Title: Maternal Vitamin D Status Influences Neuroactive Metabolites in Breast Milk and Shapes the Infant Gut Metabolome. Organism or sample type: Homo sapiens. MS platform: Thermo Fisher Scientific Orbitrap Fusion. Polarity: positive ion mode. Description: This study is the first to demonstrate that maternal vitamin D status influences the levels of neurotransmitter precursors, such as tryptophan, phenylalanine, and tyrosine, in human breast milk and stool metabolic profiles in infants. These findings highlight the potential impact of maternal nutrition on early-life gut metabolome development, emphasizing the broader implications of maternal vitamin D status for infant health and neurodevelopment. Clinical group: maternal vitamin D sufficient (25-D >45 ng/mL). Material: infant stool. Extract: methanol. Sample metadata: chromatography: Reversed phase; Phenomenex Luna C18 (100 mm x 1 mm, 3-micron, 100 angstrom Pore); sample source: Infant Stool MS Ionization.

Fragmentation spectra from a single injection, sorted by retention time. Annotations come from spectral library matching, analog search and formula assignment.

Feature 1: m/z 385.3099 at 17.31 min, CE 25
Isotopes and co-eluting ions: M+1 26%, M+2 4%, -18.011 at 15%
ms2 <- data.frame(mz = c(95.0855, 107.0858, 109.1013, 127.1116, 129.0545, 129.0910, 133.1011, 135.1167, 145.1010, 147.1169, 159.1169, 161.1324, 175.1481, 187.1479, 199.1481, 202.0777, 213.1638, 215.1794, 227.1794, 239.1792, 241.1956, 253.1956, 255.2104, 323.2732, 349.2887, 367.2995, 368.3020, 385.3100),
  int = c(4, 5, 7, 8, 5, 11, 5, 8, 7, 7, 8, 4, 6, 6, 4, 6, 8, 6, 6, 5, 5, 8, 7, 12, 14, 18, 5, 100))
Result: Composition C26H41O2+; not identified further.
Peak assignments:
- 95.0855 = C7H11+
- 107.0858 = C8H11+
- 109.1013 = C8H13+
- 127.1116 = C8H15O+
- 129.0910 = C7H13O2+
- 133.1011 = C10H13+
- 135.1167 = C10H15+
- 145.1010 = C11H13+
- 147.1169 = C11H15+
- 159.1169 = C12H15+
- 161.1324 = C12H17+
- 175.1481 = C13H19+
- 187.1479 = C14H19+
- 199.1481 = C15H19+
- 213.1638 = C16H21+
- 215.1794 = C16H23+
- 227.1794 = C17H23+
- 239.1792 = C18H23+
- 241.1956 = C18H25+
- 253.1956 = C19H25+
- 255.2104 = C19H27+
- 323.2732 = C24H35+ (loss of C2H6O2)
- 349.2887 = C26H37+ (loss of 2 H2O)
- 367.2995 = C26H39O+ (loss of H2O)
- 385.3100 = C26H41O2+ (precursor)

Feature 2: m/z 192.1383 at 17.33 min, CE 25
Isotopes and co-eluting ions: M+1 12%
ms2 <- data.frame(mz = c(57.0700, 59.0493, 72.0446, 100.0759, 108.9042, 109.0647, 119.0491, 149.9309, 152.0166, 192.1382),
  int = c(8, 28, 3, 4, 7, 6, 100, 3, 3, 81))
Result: Composition C12H18NO+; not identified further.
Peak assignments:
- 57.0700 = C4H9+
- 59.0493 = C3H7O+
- 109.0647 = C7H9O+ (loss of C5H9N)
- 119.0491 = C8H7O+ (loss of C4H11N)
- 192.1382 = C12H18NO+ (precursor)

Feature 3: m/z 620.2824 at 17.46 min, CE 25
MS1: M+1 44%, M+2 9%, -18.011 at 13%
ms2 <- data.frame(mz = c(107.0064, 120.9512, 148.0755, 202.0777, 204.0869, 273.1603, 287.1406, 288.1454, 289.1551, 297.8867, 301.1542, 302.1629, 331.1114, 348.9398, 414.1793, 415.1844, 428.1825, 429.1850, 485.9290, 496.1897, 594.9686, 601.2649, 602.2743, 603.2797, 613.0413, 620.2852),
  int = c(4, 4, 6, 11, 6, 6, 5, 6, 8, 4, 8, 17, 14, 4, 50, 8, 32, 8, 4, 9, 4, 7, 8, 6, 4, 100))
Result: Not annotated.

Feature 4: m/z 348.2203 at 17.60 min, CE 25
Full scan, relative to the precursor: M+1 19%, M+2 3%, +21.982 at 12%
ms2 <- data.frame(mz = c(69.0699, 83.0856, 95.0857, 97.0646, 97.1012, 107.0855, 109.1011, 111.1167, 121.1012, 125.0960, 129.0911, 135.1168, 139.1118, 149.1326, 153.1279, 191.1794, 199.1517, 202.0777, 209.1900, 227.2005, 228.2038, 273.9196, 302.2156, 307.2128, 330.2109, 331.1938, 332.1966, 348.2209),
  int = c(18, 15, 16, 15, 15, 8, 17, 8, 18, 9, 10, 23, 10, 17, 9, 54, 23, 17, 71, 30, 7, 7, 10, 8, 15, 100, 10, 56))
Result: Likely formula C17H33NO4S ([M+H]+, ion C17H34NO4S+).
Peak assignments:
- 69.0699 = C5H9+
- 83.0856 = C6H11+
- 95.0857 = C7H11+
- 97.0646 = C6H9O+
- 97.1012 = C7H13+
- 107.0855 = C8H11+
- 109.1011 = C8H13+
- 111.1167 = C8H15+
- 121.1012 = C9H13+
- 125.0960 = C8H13O+
- 129.0911 = C7H13O2+
- 135.1168 = C10H15+
- 139.1118 = C9H15O+
- 149.1326 = C11H17+
- 153.1279 = C10H17O+
- 191.1794 = C14H23+
- 199.1517 = C12H23S+
- 209.1900 = C14H25O+
- 227.2005 = C14H27O2+
- 302.2156 = C16H32NO2S+ (loss of CH2O2)
- 330.2109 = C17H32NO3S+ (loss of H2O)
- 331.1938 = C17H31O4S+ (loss of NH3)
- 348.2209 = C17H34NO4S+ (precursor)
Candidates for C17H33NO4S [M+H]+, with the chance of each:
- 16% CCCCCCCCCCCC(CC(=O)O)SCC(N)C(=O)O (in silico)
- 84% something else

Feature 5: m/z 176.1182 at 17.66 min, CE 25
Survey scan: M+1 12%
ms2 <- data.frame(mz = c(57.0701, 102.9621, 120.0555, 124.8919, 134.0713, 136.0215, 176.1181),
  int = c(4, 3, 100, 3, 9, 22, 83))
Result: Composition C10H14N3+; not identified further.
Peak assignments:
- 120.0555 = C6H6N3+ (loss of C4H8)
- 134.0713 = C7H8N3+ (loss of C3H6)
- 176.1181 = C10H14N3+ (precursor)

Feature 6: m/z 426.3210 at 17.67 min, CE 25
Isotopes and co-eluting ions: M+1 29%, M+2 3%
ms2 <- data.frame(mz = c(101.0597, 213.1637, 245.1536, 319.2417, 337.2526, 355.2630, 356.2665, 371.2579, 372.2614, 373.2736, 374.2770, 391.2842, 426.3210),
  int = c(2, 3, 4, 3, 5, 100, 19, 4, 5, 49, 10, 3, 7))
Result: cholic acid, C24H40O5, [M+NH4]+, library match (level 2). SMILES CC(CCC(=O)O)C1CCC2C3C(O)CC4CC(O)CCC4(C)C3CC(O)C12C.
Peak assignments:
- 213.1637 = C16H21+
- 337.2526 = C24H33O+ (loss of H11NO4)
- 355.2630 = C24H35O2+ (loss of H9NO3)
- 373.2736 = C24H37O3+ (loss of 2 H2O + NH3)
- 391.2842 = C24H39O4+ (loss of H2O + NH3)
- 426.3210 = C24H44NO5+ (precursor)

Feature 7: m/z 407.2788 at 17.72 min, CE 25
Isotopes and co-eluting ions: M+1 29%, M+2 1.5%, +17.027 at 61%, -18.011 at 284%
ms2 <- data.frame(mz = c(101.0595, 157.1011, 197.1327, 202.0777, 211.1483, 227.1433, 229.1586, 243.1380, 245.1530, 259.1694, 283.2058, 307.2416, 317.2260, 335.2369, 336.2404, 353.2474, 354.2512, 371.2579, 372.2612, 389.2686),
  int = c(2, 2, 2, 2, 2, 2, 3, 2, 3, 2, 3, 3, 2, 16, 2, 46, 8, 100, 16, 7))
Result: Composition C24H39O5+; not identified further.
Peak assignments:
- 335.2369 = C24H31O+ (loss of H8O4)
- 353.2474 = C24H33O2+ (loss of 3 H2O)
- 371.2579 = C24H35O3+ (loss of 2 H2O)
- 389.2686 = C24H37O4+ (loss of H2O)

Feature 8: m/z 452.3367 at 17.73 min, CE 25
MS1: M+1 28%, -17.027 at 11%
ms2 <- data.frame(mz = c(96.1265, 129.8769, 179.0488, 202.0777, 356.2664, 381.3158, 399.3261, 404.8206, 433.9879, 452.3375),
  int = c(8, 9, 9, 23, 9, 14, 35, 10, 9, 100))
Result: No confident match or formula.

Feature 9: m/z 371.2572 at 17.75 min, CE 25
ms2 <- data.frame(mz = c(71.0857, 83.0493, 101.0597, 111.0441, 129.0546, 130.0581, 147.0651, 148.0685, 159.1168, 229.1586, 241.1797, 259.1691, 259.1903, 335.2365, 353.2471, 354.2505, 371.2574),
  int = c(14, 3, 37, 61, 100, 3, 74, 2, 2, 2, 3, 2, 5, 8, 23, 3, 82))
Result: Composition C24H35O3+; not identified further. May be an in-source fragment.
Peak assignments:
- 71.0857 = C5H11+
- 101.0597 = C5H9O2+
- 111.0441 = C6H7O2+
- 129.0546 = C6H9O3+
- 335.2365 = C24H31O+ (loss of 2 H2O)
- 353.2471 = C24H33O2+ (loss of H2O)
- 371.2574 = C24H35O3+ (precursor)

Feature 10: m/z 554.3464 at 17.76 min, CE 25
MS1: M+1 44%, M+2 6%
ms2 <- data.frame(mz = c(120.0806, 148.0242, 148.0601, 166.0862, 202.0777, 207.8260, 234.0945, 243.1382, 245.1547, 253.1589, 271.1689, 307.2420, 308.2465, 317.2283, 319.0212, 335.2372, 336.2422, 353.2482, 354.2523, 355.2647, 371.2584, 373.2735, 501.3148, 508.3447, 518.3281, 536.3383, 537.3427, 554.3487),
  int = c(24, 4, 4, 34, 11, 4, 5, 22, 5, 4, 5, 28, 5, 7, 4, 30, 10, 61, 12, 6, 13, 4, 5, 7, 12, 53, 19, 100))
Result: Likely formula C33H47NO6 ([M+H]+, ion C33H48NO6+).
Peak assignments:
- 120.0806 = C8H10N+
- 148.0242 = C4H6NO5+
- 148.0601 = C5H10NO4+
- 166.0862 = C9H12NO2+
- 243.1382 = C16H19O2+
- 253.1589 = C18H21O+
- 271.1689 = C18H23O2+
- 307.2420 = C23H31+
- 335.2372 = C24H31O+
- 353.2482 = C24H33O2+
- 371.2584 = C24H35O3+
- 373.2735 = C24H37O3+
- 518.3281 = C33H44NO4+ (loss of 2 H2O)
- 536.3383 = C33H46NO5+ (loss of H2O)
- 554.3487 = C33H48NO6+ (precursor)
Candidates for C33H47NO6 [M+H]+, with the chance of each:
- 19% CC(CCC(=O)NC(Cc1ccccc1)C(=O)O)C1CCC2C3C(O)CC4CC(O)CCC4(C)C3CC(=O)C12C (in silico)
- 81% something else

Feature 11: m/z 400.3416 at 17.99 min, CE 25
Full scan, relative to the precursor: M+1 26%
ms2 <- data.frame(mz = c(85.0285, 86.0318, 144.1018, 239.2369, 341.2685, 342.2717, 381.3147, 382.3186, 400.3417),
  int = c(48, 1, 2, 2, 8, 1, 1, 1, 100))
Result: [M+H]+ of CAR 16:0, C23H45NO4 (rule-based lipid annotation).
Peak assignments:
- 85.0285 = C4H5O2+
- 144.1018 = C7H14NO2+
- 239.2369 = C16H31O+
- 341.2685 = C20H37O4+ (loss of C3H9N)
- 400.3417 = C23H46NO4+ (precursor)

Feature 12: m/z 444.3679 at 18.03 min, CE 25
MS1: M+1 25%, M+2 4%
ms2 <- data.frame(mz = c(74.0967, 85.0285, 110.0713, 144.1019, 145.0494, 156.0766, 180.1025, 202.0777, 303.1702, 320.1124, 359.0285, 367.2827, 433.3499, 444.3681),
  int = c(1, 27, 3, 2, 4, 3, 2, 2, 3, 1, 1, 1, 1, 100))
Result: [M+H]+ of CAR 18:0;O, C25H49NO5 (rule-based lipid annotation). Only the carbons, unsaturation and extra oxygens of the chain are known.
Peak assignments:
- 85.0285 = C4H5O2+
- 144.1019 = C7H14NO2+
- 145.0494 = C6H9O4+
- 180.1025 = C10H14NO2+
- 367.2827 = C22H39O4+ (loss of C3H11NO)
- 444.3681 = C25H50NO5+ (precursor)

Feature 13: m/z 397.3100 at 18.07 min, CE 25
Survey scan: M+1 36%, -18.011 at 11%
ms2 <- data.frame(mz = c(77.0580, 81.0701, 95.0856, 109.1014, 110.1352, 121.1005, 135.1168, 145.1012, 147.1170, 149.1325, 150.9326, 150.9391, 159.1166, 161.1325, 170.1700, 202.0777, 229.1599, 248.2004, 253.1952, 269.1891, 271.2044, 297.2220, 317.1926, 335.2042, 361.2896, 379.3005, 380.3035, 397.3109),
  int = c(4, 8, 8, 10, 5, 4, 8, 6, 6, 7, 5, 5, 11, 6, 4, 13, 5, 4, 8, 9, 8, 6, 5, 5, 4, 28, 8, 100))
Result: Composition C27H41O2+; not identified further.
Peak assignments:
- 81.0701 = C6H9+
- 95.0856 = C7H11+
- 109.1014 = C8H13+
- 121.1005 = C9H13+
- 135.1168 = C10H15+
- 145.1012 = C11H13+
- 147.1170 = C11H15+
- 149.1325 = C11H17+
- 159.1166 = C12H15+
- 161.1325 = C12H17+
- 253.1952 = C19H25+
- 269.1891 = C19H25O+
- 297.2220 = C21H29O+
- 361.2896 = C27H37+ (loss of 2 H2O)
- 379.3005 = C27H39O+ (loss of H2O)
- 397.3109 = C27H41O2+ (precursor)

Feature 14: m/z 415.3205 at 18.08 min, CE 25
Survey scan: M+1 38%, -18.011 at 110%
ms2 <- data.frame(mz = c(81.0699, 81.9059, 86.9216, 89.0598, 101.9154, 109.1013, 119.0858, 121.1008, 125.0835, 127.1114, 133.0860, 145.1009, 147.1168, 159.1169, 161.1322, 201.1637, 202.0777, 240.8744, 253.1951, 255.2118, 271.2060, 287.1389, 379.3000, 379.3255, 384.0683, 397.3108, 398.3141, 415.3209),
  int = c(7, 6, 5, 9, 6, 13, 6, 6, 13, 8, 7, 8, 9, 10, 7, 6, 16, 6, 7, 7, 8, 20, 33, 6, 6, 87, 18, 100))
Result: Composition C27H43O3+; not identified further. Likely class: Steroids and steroid derivatives.
Peak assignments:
- 81.0699 = C6H9+
- 109.1013 = C8H13+
- 119.0858 = C9H11+
- 121.1008 = C9H13+
- 127.1114 = C8H15O+
- 145.1009 = C11H13+
- 147.1168 = C11H15+
- 159.1169 = C12H15+
- 161.1322 = C12H17+
- 201.1637 = C15H21+
- 253.1951 = C19H25+
- 271.2060 = C19H27O+
- 379.3000 = C27H39O+ (loss of 2 H2O)
- 397.3108 = C27H41O2+ (loss of H2O)
- 415.3209 = C27H43O3+ (precursor)

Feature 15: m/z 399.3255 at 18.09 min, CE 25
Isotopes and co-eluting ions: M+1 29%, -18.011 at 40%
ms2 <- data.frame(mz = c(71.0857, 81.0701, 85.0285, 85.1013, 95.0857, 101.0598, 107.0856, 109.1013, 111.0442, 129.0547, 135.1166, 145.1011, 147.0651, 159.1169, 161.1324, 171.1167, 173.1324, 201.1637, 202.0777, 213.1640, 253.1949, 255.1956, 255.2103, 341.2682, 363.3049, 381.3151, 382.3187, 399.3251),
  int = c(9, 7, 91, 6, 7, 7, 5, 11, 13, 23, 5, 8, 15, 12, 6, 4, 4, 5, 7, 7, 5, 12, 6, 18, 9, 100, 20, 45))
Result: Tentative composition C27H43O2+.
Peak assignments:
- 71.0857 = C5H11+
- 81.0701 = C6H9+
- 85.0285 = C4H5O2+
- 85.1013 = C6H13+
- 95.0857 = C7H11+
- 101.0598 = C5H9O2+
- 107.0856 = C8H11+
- 109.1013 = C8H13+
- 111.0442 = C6H7O2+
- 135.1166 = C10H15+
- 145.1011 = C11H13+
- 159.1169 = C12H15+
- 161.1324 = C12H17+
- 171.1167 = C13H15+
- 173.1324 = C13H17+
- 201.1637 = C15H21+
- 213.1640 = C16H21+
- 253.1949 = C19H25+
- 255.2103 = C19H27+
- 363.3049 = C27H39+ (loss of 2 H2O)
- 381.3151 = C27H41O+ (loss of H2O)
- 399.3251 = C27H43O2+ (precursor)

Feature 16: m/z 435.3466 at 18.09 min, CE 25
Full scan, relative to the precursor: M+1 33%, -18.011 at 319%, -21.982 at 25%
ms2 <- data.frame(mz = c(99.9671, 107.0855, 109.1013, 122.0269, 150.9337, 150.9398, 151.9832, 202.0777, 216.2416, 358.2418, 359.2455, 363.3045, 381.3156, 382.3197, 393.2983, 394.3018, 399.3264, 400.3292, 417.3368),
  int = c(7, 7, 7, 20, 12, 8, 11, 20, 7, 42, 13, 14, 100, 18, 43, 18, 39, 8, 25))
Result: Composition C27H47O4+; not identified further.
Peak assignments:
- 107.0855 = C8H11+
- 109.1013 = C8H13+
- 363.3045 = C27H39+ (loss of H8O4)
- 381.3156 = C27H41O+ (loss of 3 H2O)
- 393.2983 = C24H41O4+ (loss of C3H6)
- 399.3264 = C27H43O2+ (loss of 2 H2O)
- 417.3368 = C27H45O3+ (loss of H2O)

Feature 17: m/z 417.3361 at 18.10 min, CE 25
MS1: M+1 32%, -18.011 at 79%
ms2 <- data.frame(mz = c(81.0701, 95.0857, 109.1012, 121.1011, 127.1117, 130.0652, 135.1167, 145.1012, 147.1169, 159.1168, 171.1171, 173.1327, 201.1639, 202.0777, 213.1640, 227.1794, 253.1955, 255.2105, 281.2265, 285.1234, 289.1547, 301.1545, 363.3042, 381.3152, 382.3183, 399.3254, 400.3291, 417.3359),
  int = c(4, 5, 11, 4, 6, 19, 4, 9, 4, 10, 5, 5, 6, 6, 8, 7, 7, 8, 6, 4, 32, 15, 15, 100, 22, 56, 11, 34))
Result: Composition C27H45O3+; not identified further. May be an in-source fragment of 16.
Peak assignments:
- 81.0701 = C6H9+
- 95.0857 = C7H11+
- 109.1012 = C8H13+
- 121.1011 = C9H13+
- 127.1117 = C8H15O+
- 145.1012 = C11H13+
- 159.1168 = C12H15+
- 171.1171 = C13H15+
- 173.1327 = C13H17+
- 201.1639 = C15H21+
- 213.1640 = C16H21+
- 227.1794 = C17H23+
- 255.2105 = C19H27+
- 363.3042 = C27H39+ (loss of 3 H2O)
- 381.3152 = C27H41O+ (loss of 2 H2O)
- 399.3254 = C27H43O2+ (loss of H2O)
- 417.3359 = C27H45O3+ (precursor)

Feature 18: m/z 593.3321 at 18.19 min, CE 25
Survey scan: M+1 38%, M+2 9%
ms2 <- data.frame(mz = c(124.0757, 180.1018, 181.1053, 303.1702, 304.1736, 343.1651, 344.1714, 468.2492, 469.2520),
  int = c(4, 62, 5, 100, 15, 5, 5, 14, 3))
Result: Likely formula C33H44N4O6 ([M+H]+, ion C33H45N4O6+).
Peak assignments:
- 180.1018 = C10H14NO2+
- 303.1702 = C17H23N2O3+
- 343.1651 = C19H23N2O4+
- 468.2492 = C26H34N3O5+
Candidates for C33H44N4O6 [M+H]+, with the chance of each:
- 47% Urobilinogen, CCC1=C(C)C(Cc2[nH]c(Cc3[nH]c(CC4NC(=O)C(C)=C4CC)c(C)c3CCC(=O)O)c(CCC(=O)O)c2C)NC1=O
- 14% CCC1=C(C)C(Cc2[nH]c(Cc3[nH]c(CC4NC(=O)C(CC)=C4C)c(C)c3CCC(=O)O)c(CCC(=O)O)c2C)NC1=O
- 39% something else

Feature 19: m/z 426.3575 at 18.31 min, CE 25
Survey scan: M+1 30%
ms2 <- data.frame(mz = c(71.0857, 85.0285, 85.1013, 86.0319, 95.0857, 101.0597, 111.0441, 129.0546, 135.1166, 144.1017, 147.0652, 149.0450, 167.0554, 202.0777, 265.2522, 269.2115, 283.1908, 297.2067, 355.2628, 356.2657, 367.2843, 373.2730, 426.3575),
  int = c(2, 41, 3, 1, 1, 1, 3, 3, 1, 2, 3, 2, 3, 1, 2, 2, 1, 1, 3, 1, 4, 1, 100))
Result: [M+H]+ of CAR 18:1, C25H47NO4 (rule-based lipid annotation). Double-bond position and branching are not determined.
Peak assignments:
- 71.0857 = C5H11+
- 85.0285 = C4H5O2+
- 85.1013 = C6H13+
- 111.0441 = C6H7O2+
- 129.0546 = C6H9O3+
- 144.1017 = C7H14NO2+
- 147.0652 = C6H11O4+
- 265.2522 = C18H33O+
- 269.2115 = C16H29O3+
- 367.2843 = C22H39O4+ (loss of C3H9N)
- 426.3575 = C25H48NO4+ (precursor)

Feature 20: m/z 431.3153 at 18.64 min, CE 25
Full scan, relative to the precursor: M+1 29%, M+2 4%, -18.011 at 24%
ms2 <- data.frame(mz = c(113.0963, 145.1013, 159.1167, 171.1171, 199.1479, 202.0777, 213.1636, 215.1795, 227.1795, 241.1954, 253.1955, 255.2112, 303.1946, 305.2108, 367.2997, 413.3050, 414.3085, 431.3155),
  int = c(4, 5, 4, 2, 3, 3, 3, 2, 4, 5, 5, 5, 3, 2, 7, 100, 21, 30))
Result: Level 3: related to the [M+H-2H2O]+ ion of trihydroxycholestanoic acid, CC(CCCC(C)C1CCC2C3C(O)CC4CC(O)CCC4(C)C3CC(O)C12C)C(=O)O, with +O (+15.9949 Da). That gives C27H43O4+. Treat the relationship as a lead only.
Peak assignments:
- 145.1013 = C11H13+
- 159.1167 = C12H15+
- 171.1171 = C13H15+
- 199.1479 = C15H19+
- 213.1636 = C16H21+
- 215.1795 = C16H23+
- 227.1795 = C17H23+
- 241.1954 = C18H25+
- 253.1955 = C19H25+
- 255.2112 = C19H27+
- 303.1946 = C19H27O3+
- 305.2108 = C19H29O3+
- 413.3050 = C27H41O3+ (loss of H2O)
- 431.3155 = C27H43O4+ (precursor)
